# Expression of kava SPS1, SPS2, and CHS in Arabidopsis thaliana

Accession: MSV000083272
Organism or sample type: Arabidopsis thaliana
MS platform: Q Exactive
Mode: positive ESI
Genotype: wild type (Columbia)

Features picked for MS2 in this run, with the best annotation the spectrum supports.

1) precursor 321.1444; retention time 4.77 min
164.0706;100 C9H10NO2+ loss of C7H11NO3, 182.0813;73 C9H12NO3+ loss of C7H9NO2, 122.0601;19 C7H8NO+ loss of C9H13NO4,
136.0754;5 C8H10NO+ loss of C8H11NO4
Identity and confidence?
The ion is C16H21N2O5+.

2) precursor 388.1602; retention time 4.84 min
207.0652;100 C11H11O4+ loss of C6H15NO5, 85.0284;29 C4H5O2+, 208.1405;18,
129.0549;15 C6H9O3+, 89.0596;14 C4H9O2+, 225.0763;13 C11H13O5+ loss of C6H13NO4,
175.0390;11 C10H7O3+, 190.1308;11, 71.0491;10 C4H7O+,
133.0859;9 C6H13O3+, 151.0755;5 C9H11O2+, 191.0345;4 C10H7O4+ loss of C7H19NO5,
164.1147;4, 163.1110;4 C11H15O+, 127.0392;4,
207.1374;4, 152.0788;3, 145.0500;3
What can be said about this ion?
C17H26NO9+; most likely C17H22O9 as [M+NH4]+. No structure assigned.
Possible structures for C17H22O9 [M+NH4]+ (probability): COc1cc(C=CC(=O)O)cc(OC)c1OC1OC(C)C(O)C(O)C1O (in silico) (0.11); none of these (0.89)

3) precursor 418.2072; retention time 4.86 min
239.1277;100 C13H19O4+ loss of C6H13NO5, 221.1172;66 C13H17O3+ loss of C6H15NO6, 203.1066;21 C13H15O2+,
85.0285;6 C4H5O2+, 161.0960;6 C11H13O+, 193.1220;3,
165.0548;2, 137.0961;2, 127.0391;2,
109.1012;2, 374.1866;2, 145.0494;2,
139.0754;2
Identity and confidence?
C19H32NO9+; most likely C19H28O9 as [M+NH4]+. No structure assigned.
Possible structures for C19H28O9 [M+NH4]+ (probability): CC(=O)C=CC12OC1(C)C(=O)C(OC1OC(CO)C(O)C(O)C1O)CC2(C)C (0.21); Hexose +, CC1=CC(=O)CC(C)(C)C1(O)C=CC(=O)COC1OC(CO)C(O)C(O)C1O (0.08); CC(=O)C=CC12OC1(C)C(OC1OC(CO)C(O)C(O)C1O)C(=O)CC2(C)C (in silico) (0.06); none of these (0.65)
